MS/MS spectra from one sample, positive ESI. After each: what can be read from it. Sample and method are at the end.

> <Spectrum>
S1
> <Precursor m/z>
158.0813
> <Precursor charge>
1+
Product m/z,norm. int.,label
97.029,22,C5H5O2+ (loss of C2H7NO)
97.065,70,C6H9O+ (loss of CH3NO2)
98.060,100,C5H8NO+ (loss of C2H4O2)
111.081,33,
116.071,90,C5H10NO2+ (loss of C2H2O)
122.060,22,C7H8NO+ (loss of 2 H2O)
125.003,25,
125.023,24,
139.076,30,
158.081,31,C7H12NO3+ (precursor)
Assignment: C7H12NO3+; most likely C7H11NO3 as [M+H]+. No structure assigned. RT = 0.4 min.
Chance of each structure for C7H11NO3 [M+H]+: Paramethadione, CCC1(C)OC(=O)N(C)C1=O: 0.10; N-Acetyl-g-hydroxyvaline lactone, CC(=O)NC1C(=O)OCC1C: 0.03; not listed: 0.87

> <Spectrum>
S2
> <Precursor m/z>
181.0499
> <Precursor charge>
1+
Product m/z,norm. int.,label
93.070,20,C7H9+ (loss of C2O4)
95.049,33,C6H7O+ (loss of C3H2O3)
121.065,22,
135.044,33,C8H7O2+ (loss of CH2O2)
135.081,27,
138.091,20,
162.091,24,
163.039,20,C9H7O3+ (loss of H2O)
164.071,25,
181.050,100,C9H9O4+ (precursor)
Assignment: The ion is C9H9O4+. RT = 0.5 min

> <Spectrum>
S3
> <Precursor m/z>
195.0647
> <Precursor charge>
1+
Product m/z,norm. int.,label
58.066,23,
107.049,24,C7H7O+ (loss of C3H4O3)
133.029,21,C8H5O2+ (loss of C2H6O2)
135.044,100,C8H7O2+ (loss of C2H4O2)
149.060,20,C9H9O2+ (loss of CH2O2)
153.055,25,C8H9O3+ (loss of C2H2O)
165.055,61,C9H9O3+ (loss of CH2O)
177.055,20,C10H9O3+ (loss of H2O)
178.049,17,
195.064,22,C10H11O4+ (precursor)
Assignment: The ion is C10H11O4+. RT = 0.8 min

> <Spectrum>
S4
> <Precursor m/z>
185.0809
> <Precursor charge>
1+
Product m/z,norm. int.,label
55.018,6,
93.070,6,C7H9+ (loss of C2H4O4)
97.065,12,C6H9O+ (loss of C3H4O3)
111.080,15,C7H11O+ (loss of C2H2O3)
121.065,17,C8H9O+ (loss of CH2O2 + H2O)
125.060,100,C7H9O2+ (loss of C2H4O2)
126.063,8,
139.075,22,C8H11O2+ (loss of CH2O2)
149.060,9,C9H9O2+ (loss of 2 H2O)
167.070,10,C9H11O3+ (loss of H2O)
Assignment: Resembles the [M+H]+ spectrum of Hydroxyphenyllactic acid (O=C(O)C(O)Cc1ccc(O)cc1, m/z 183.0652); the precursor differs by +H2. So [M+H]+ of C9H12O4. The scaffold is a hypothesis. RT = 0.9 min

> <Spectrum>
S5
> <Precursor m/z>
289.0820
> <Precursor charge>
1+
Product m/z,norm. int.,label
85.065,8,
112.039,6,C5H6NO2+
132.045,11,C8H6NO+
151.075,7,
158.060,6,C10H8NO+
167.107,9,
209.116,6,
243.077,100,C13H11N2O3+ (loss of CH2O2)
244.080,11,
289.082,7,C14H13N2O5+ (precursor)
Assignment: C14H13N2O5+; most likely C14H12N2O5 as [M+H]+. No structure assigned. RT = 1.0 min

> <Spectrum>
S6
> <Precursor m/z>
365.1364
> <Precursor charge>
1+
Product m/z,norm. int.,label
140.069,10,
167.070,7,C9H11O3+
175.899,6,
181.084,59,C8H14NaO3+
207.064,42,C9H12NaO4+
365.136,100,C20H22NaO5+ (precursor)
Assignment: The ion is C20H22NaO5+. RT = 1.0 min

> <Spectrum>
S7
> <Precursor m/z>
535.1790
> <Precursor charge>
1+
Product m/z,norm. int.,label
135.899,1,
175.037,36,C8H8NaO3+
179.010,1,
180.948,1,
183.170,1,
185.042,2,C6H10NaO5+
309.094,2,C13H18NaO7+
373.124,10,C18H22NaO7+
374.129,2,
535.180,100,C24H32NaO12+ (precursor)
Assignment: The ion is C24H32NaO12+. RT = 1.1 min

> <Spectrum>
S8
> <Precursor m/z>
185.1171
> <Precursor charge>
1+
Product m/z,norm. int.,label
85.065,73,C5H9O+
95.086,23,C7H11+ (loss of C3H6O3)
107.086,64,C8H11+ (loss of C2H6O3)
109.065,56,C7H9O+ (loss of C3H8O2)
121.101,25,
125.060,25,C7H9O2+ (loss of C3H8O)
125.096,100,C8H13O+ (loss of C2H4O2)
139.112,31,C9H15O+ (loss of CH2O2)
149.096,27,C10H13O+ (loss of 2 H2O)
167.107,57,C10H15O2+ (loss of H2O)
Assignment: Level 3: related to the [M+H]+ ion of 6-[(2Z)-pent-2-en-1-yl]oxan-2-one, CCC=CCC1CCCC(=O)O1, with +O (+15.9949 Da). That gives C10H16O3 ([M+H]+). The link is tentative. RT = 1.3 min

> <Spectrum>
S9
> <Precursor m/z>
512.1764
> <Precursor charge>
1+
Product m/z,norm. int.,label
106.029,12,C6H4NO+
124.039,26,C6H6NO2+
149.060,18,C9H9O2+
167.070,100,C9H11O3+
168.074,13,
177.055,77,C10H9O3+
209.081,59,C11H13O4+
227.091,65,C11H15O5+
268.081,31,C12H14NO6+
283.152,11,
Assignment: C23H30NO12+; most likely C23H29NO12 as [M+H]+. No structure assigned. RT = 1.3 min

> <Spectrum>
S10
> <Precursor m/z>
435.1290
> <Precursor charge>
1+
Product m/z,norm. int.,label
123.044,31,C7H7O2+
132.066,14,
139.039,22,C7H7O3+
147.044,11,C9H7O2+
151.039,67,C8H7O3+
165.055,11,C9H9O3+
181.049,12,C9H9O4+
223.095,20,
303.086,100,C16H15O6+
304.089,23,
Assignment: C21H23O10+; most likely C21H22O10 as [M+H]+. No structure assigned. RT = 1.4 min.
Chance of each structure for C21H22O10 [M+H]+: OCC1OC2(Cc3c(cc(O)c4c3OC(c3ccc(O)c(O)c3)C(O)C4)O2)C(O)C1O: 0.10; Oc1ccc(C2Oc3c(c(O)cc4c3CC3(OCC(O)C(O)C3O)O4)CC2O)cc1O: 0.08; not listed: 0.82

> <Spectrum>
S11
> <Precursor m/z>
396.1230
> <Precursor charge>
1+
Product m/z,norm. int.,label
106.065,100,C7H8N+
107.068,7,
160.043,34,C6H10NO2S+
189.069,13,
199.054,8,
245.059,46,C9H13N2O4S+
246.063,5,
263.069,5,C9H15N2O5S+
307.111,8,C15H19N2O3S+ (loss of C2H3NO3)
361.085,6,C17H17N2O5S+ (loss of H2O + NH3)
Assignment: C17H22N3O6S+; most likely C17H21N3O6S as [M+H]+. No structure assigned. RT = 1.4 min.
Chance of each structure for C17H21N3O6S [M+H]+: CC1(C)SC(C(NC(=O)C(N)c2ccccc2)C(=O)O)N(C=O)C1C(=O)O: 0.30; CC1(C)SC(C(NC(=O)C(NC=O)c2ccccc2)C(=O)O)NC1C(=O)O (in silico): 0.06; not listed: 0.64

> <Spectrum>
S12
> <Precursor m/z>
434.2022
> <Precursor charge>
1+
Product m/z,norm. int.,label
71.049,8,C4H7O+
89.060,100,C4H9O2+
97.029,15,C5H5O2+
123.044,14,C7H7O2+
127.039,10,C6H7O3+
135.065,23,C5H11O4+
145.050,12,C6H9O4+
151.039,39,C8H7O3+
181.050,10,C9H9O4+
303.086,62,C16H15O6+
Assignment: C19H32NO10+; most likely C19H28O10 as [M+NH4]+. No structure assigned. RT = 1.7 min

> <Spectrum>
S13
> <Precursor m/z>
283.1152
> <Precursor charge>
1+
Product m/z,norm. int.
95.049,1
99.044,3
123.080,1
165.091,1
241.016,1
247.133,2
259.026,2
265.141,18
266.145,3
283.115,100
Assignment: Unassigned. RT = 1.8 min

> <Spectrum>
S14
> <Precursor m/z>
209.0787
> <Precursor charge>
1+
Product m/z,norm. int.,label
71.049,70,C4H7O+
95.049,48,C6H7O+
107.086,49,C8H11+
119.086,65,
121.101,51,
149.096,67,
150.100,53,
151.112,57,
163.112,52,
209.079,100,C9H14NaO4+ (precursor)
Assignment: The ion is C9H14NaO4+. Another ion of the same compound would help confirm this. RT = 1.8 min

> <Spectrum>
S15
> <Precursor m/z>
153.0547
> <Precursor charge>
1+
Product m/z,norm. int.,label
56.050,54,
65.039,15,C5H5+ (loss of C3H4O3)
67.055,18,C5H7+ (loss of C3H2O3)
91.054,12,C7H7+ (loss of CH2O3)
93.070,21,
109.101,27,
111.044,100,C6H7O2+ (loss of C2H2O)
125.060,63,C7H9O2+ (loss of CO)
125.096,13,
153.055,27,C8H9O3+ (precursor)
Assignment: C8H9O3+; most likely C8H8O3 as [M+H]+. No structure assigned. RT = 1.9 min

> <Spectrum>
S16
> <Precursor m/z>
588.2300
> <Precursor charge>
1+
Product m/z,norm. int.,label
86.060,12,
89.060,19,C4H9O2+
133.086,8,C6H13O3+
163.076,12,C10H11O2+
167.071,10,C9H11O3+
181.050,17,C9H9O4+
193.086,48,C11H13O3+
211.097,100,C11H15O4+
212.100,12,
544.333,11,
Assignment: C26H38NO14+; most likely C26H34O14 as [M+NH4]+. No structure assigned. RT = 1.9 min

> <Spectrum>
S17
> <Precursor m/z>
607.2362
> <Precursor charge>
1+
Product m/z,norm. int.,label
87.044,59,C4H7O2+
89.060,38,C4H9O2+
123.044,29,C7H7O2+
133.086,27,C6H13O3+
151.039,26,C8H7O3+
189.053,59,C9H10NaO3+
307.109,26,
323.145,44,C15H24NaO6+
445.183,44,C22H30NaO8+
607.239,100,C28H40NaO13+ (precursor)
Assignment: C28H40NaO13+; most likely C28H40O13 as [M+Na]+. No structure assigned. RT = 2.0 min.
Chance of each structure for C28H40O13 [M+Na]+: COc1cc(CC(CO)C(COC2OC(CO)C(O)C(O)C2O)Cc2cc(OC)c(O)c(OC)c2)cc(OC)c1O: 0.08; COc1cc(CC(CO)C(CO)Cc2cc(OC)c(OC3OC(CO)C(O)C(O)C3O)c(OC)c2)cc(OC)c1O: 0.08; COCC(Cc1cc(OC)c(O)c(OC)c1)C(COC1OC(CO)C(O)C(O)C1O)Cc1cc(O)c(O)c(OC)c1: 0.04; not listed: 0.80

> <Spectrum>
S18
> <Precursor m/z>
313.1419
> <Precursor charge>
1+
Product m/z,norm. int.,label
107.049,7,C7H7O+
135.044,32,C8H7O2+
151.039,10,C8H7O3+
225.091,100,C15H13O2+ (loss of C4H8O2)
226.095,17,
239.107,7,C16H15O2+ (loss of C3H6O2)
251.107,26,C17H15O2+ (loss of C2H6O2)
252.110,6,
277.121,5,C19H17O2+ (loss of 2 H2O)
295.132,7,C19H19O3+ (loss of H2O)
Assignment: The ion is C19H21O4+. Likely class: Diarylheptanoids. Possibly formed in the source. RT = 2.0 min

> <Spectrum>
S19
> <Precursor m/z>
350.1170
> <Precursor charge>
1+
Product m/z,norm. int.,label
114.037,15,C5H8NS+
160.043,100,C6H10NO2S+
161.046,6,
177.055,4,C10H9O3+
181.050,3,
191.082,8,C10H11N2O2+
Assignment: C16H20N3O4S+; most likely C16H19N3O4S as [M+H]+. No structure assigned. RT = 2.1 min.
Chance of each structure for C16H19N3O4S [M+H]+: Ampicillin, CC1(C)SC2C(NC(=O)C(N)c3ccccc3)C(=O)N2C1C(=O)O: 0.30; CC1(C)SC(C2NC(=O)C(c3ccccc3)NC2=O)NC1C(=O)O: 0.13; not listed: 0.57

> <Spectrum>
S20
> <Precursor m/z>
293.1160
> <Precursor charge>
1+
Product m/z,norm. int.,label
99.044,7,C5H7O2+
107.086,5,C8H11+
109.065,6,C7H9O+
127.112,6,
137.046,9,
145.065,19,C10H9O+
146.073,16,C10H10O+•
153.091,6,
251.107,100,C17H15O2+ (loss of C2H2O)
252.110,19,
Assignment: The ion is C19H17O3+. RT = 2.2 min

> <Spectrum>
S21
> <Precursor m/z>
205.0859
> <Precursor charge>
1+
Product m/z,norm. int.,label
115.054,11,C9H7+ (loss of C3H6O3)
117.070,44,C9H9+ (loss of C3H4O3)
145.065,100,C10H9O+ (loss of C2H4O2)
146.068,11,
155.060,10,
173.060,82,C11H9O2+ (loss of CH4O)
174.063,11,
184.046,6,
190.062,20,C11H10O3+•
205.086,20,C12H13O3+ (precursor)
Assignment: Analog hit: Sinapyl alcohol | COc1cc(C=CCO)cc(OC)c1O | [M+H-H2O]+ | delta +12.0000 | +C. Ion formula C12H13O3+. The scaffold is a hypothesis. RT = 2.2 min

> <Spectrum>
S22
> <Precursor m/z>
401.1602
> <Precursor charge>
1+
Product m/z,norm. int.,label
99.044,41,C5H7O2+
107.049,21,C7H7O+
165.091,20,C10H13O2+
167.070,77,C9H11O3+
217.086,42,C13H13O3+
315.086,58,C17H15O6+ (loss of C5H10O)
330.110,100,C18H18O6+•
331.114,24,
349.201,21,
383.149,39,C22H23O6+ (loss of H2O)
Assignment: The ion is C22H25O7+. Another ion of the same compound would help confirm this. RT = 2.6 min

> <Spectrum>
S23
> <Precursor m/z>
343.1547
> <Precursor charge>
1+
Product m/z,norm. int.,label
59.050,100,C3H7O+
71.049,19,C4H7O+
99.044,30,C5H7O2+
105.034,15,C7H5O+
125.096,19,C8H13O+
163.075,23,C10H11O2+
181.050,48,C9H9O4+
233.154,19,
291.195,17,
325.143,16,C20H21O4+ (loss of H2O)
Assignment: Tentative composition C20H23O5+. RT = 2.6 min

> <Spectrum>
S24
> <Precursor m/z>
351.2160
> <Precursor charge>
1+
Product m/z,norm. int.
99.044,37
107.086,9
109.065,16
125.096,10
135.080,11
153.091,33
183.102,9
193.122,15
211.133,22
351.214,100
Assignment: Not annotated. RT = 2.6 min

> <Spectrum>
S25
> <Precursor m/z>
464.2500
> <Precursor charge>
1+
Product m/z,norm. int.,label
93.070,39,C7H9+
99.044,44,C5H7O2+
107.086,55,C8H11+
109.065,39,C7H9O+
125.096,80,C8H13O+
139.075,87,C8H11O2+
167.070,63,C9H11O3+
227.128,100,C12H19O4+
245.138,45,C12H21O5+
349.160,51,
Assignment: C21H38NO10+; most likely C21H34O10 as [M+NH4]+. No structure assigned. RT = 2.7 min

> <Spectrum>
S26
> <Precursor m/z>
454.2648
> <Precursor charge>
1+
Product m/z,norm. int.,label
85.029,65,C4H5O2+
97.029,12,C5H5O2+
99.044,12,C5H7O2+
103.039,86,C4H7O3+
109.029,11,C6H5O2+
127.039,100,C6H7O3+
128.042,6,
145.050,65,C6H9O4+
163.060,40,C6H11O5+
187.060,8,C8H11O5+
Assignment: C20H40NO10+; most likely C20H36O10 as [M+NH4]+. No structure assigned. Likely class: Saccharolipids. RT = 2.7 min.
Chance of each structure for C20H36O10 [M+NH4]+: CCCCCC(CC)OC1OC(COC(=O)CC(C)(O)CC(=O)O)C(O)C(O)C1O: 0.16; CCCCCCCCOC1OC(COC(=O)CC(C)(O)CC(=O)O)C(O)C(O)C1O (in silico): 0.03; not listed: 0.81

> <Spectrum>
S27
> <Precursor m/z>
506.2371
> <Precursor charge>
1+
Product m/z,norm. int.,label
99.044,7,C5H7O2+
107.085,9,C8H11+
125.096,12,C8H13O+
133.065,7,C9H9O+
137.060,11,C8H9O2+
161.060,8,C10H9O2+
227.128,11,C12H19O4+
245.138,8,C12H21O5+
309.148,100,C20H21O3+
310.151,21,
Assignment: C26H36NO9+; most likely C26H32O9 as [M+NH4]+. No structure assigned. RT = 2.8 min

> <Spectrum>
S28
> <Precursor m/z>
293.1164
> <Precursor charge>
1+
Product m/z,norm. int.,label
91.054,5,C7H7+
105.070,4,C8H9+
107.086,5,C8H11+
117.070,6,C9H9+
145.065,20,C10H9O+
146.073,18,C10H10O+•
151.112,4,
251.107,100,C17H15O2+ (loss of C2H2O)
252.110,20,
275.200,5,
Assignment: The ion is C19H17O3+. RT = 2.9 min

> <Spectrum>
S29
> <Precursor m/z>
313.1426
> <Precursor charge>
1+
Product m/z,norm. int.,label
81.070,4,C6H9+
107.086,5,C8H11+
125.096,4,C8H13O+
199.076,6,C13H11O2+
225.055,8,C14H9O3+ (loss of C5H12O)
227.071,5,C14H11O3+ (loss of C5H10O)
241.086,8,C15H13O3+ (loss of C4H8O)
295.133,100,C19H19O3+ (loss of H2O)
296.136,23,
313.143,11,C19H21O4+ (precursor)
Assignment: C19H21O4+; most likely C19H20O4 as [M+H]+. No structure assigned. RT = 3.0 min

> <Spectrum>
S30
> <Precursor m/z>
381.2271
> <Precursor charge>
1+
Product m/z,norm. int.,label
81.070,45,C6H9+
93.070,49,C7H9+
95.086,64,C7H11+
99.044,44,C5H7O2+
107.086,46,C8H11+
121.101,39,C9H13+
123.080,48,
125.096,53,C8H13O+
289.180,51,C18H25O3+ (loss of C3H8O3)
381.225,100,C21H33O6+ (precursor)
Assignment: Tentative composition C21H33O6+. RT = 3.1 min

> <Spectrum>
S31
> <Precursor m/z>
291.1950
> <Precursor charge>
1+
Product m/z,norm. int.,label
79.054,29,C6H7+
81.070,58,C6H9+
107.086,25,C8H11+
119.086,59,C9H11+
131.086,27,C10H11+
135.081,31,C9H11O+
145.101,41,C11H13+
147.081,44,C10H11O+
273.185,65,C18H25O2+ (loss of H2O)
291.195,100,C18H27O3+ (precursor)
Assignment: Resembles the [M+H]+ spectrum of FA 18:4;O (m/z 293.2111); the precursor differs by -H2. Formula C18H26O3, [M+H]+. Suggests two fewer hydrogens (one more ring or double bond). The formula is firmer than the structure. RT = 3.2 min

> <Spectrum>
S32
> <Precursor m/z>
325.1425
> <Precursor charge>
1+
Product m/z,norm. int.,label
71.086,28,C5H11+
85.065,36,C5H9O+
95.086,28,C7H11+
99.080,30,C6H11O+
161.096,25,C11H13O+
213.091,58,C14H13O2+
267.102,100,C17H15O3+ (loss of C3H6O)
289.180,44,
307.190,30,
325.144,96,C20H21O4+ (precursor)
Assignment: C20H21O4+; most likely C20H20O4 as [M+H]+. No structure assigned. RT = 3.3 min

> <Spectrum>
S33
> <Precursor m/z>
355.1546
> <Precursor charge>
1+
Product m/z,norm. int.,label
55.018,7,C3H3O+
85.065,37,C5H9O+
113.060,10,C6H9O2+
241.086,9,C15H13O3+
243.102,99,C15H15O3+
244.105,16,
285.112,17,C17H17O4+ (loss of C4H6O)
297.112,81,C18H17O4+ (loss of C3H6O)
298.115,18,
355.155,100,C21H23O5+ (precursor)
Assignment: The ion is C21H23O5+. RT = 3.4 min

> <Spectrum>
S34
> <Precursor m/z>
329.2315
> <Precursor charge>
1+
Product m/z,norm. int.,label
67.055,82,C5H7+
69.070,42,C5H9+
81.070,100,C6H9+
93.070,70,C7H9+
95.086,64,C7H11+
109.101,90,C8H13+
121.101,43,C9H13+
155.107,43,C9H15O2+
173.118,72,
277.216,63,
Assignment: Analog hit: FA 18:1;O2 | [M+H-H2O]+ | delta +31.9898 | +O2. Ion formula C18H33O5+. Treat the relationship as a lead only. RT = 3.6 min

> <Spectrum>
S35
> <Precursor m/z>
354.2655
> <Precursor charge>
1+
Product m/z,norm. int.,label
93.070,11,C7H9+
95.086,12,C7H11+
109.101,15,C8H13+
137.096,13,C9H13O+
154.123,100,C9H16NO+
172.133,61,C9H18NO2+
196.133,44,C11H18NO2+
277.215,12,C18H29O2+ (loss of C2H7NO2)
294.242,16,C18H32NO2+ (loss of C2H4O2)
354.267,18,C20H36NO4+ (precursor)
Assignment: The ion is C20H36NO4+. RT = 3.7 min

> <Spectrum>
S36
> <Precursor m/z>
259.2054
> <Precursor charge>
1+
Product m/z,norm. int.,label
81.070,30,C6H9+
95.086,35,C7H11+
105.070,55,C8H9+
123.044,30,
143.086,34,C11H11+
147.117,51,C11H15+
161.133,53,C12H17+ (loss of C6H10O)
173.133,42,C13H17+ (loss of C5H10O)
241.196,57,C18H25+ (loss of H2O)
259.206,100,C18H27O+ (precursor)
Assignment: The ion is C18H27O+. Likely class: Fatty Acyls. RT = 3.7 min

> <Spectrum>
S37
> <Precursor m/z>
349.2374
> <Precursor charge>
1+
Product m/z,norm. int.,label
67.055,37,C5H7+
69.070,34,C5H9+
81.070,44,C6H9+
89.060,54,
95.086,37,C7H11+
107.086,51,C8H11+
109.101,40,C8H13+
149.096,34,C10H13O+
199.096,37,C10H15O4+
349.236,100,C21H33O4+ (precursor)
Assignment: The ion is C21H33O4+. RT = 3.7 min

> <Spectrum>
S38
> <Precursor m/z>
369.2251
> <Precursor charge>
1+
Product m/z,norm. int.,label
57.070,48,C4H9+
81.070,57,C6H9+
93.070,28,C7H9+
95.086,65,C7H11+
107.086,30,C8H11+
109.101,27,C8H13+
123.081,100,
125.096,35,C8H13O+
127.112,28,
141.091,33,C8H13O2+
Assignment: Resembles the [M+H]+ spectrum of Sterebin A (CC(=O)C=CC1C(C)(O)C(O)C(O)C2C(C)(C)CCCC21C, m/z 311.2217); the precursor differs by +C2H2O2. So [M+H]+ of C20H32O6. The scaffold is a hypothesis. RT = 3.8 min

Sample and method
Species: Homo sapiens
Mass spectrometer: Q Exactive
Time: day 4
Method: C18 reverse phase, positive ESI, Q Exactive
Material: oral cavity swab
Extract: ethanol-water (9:1)
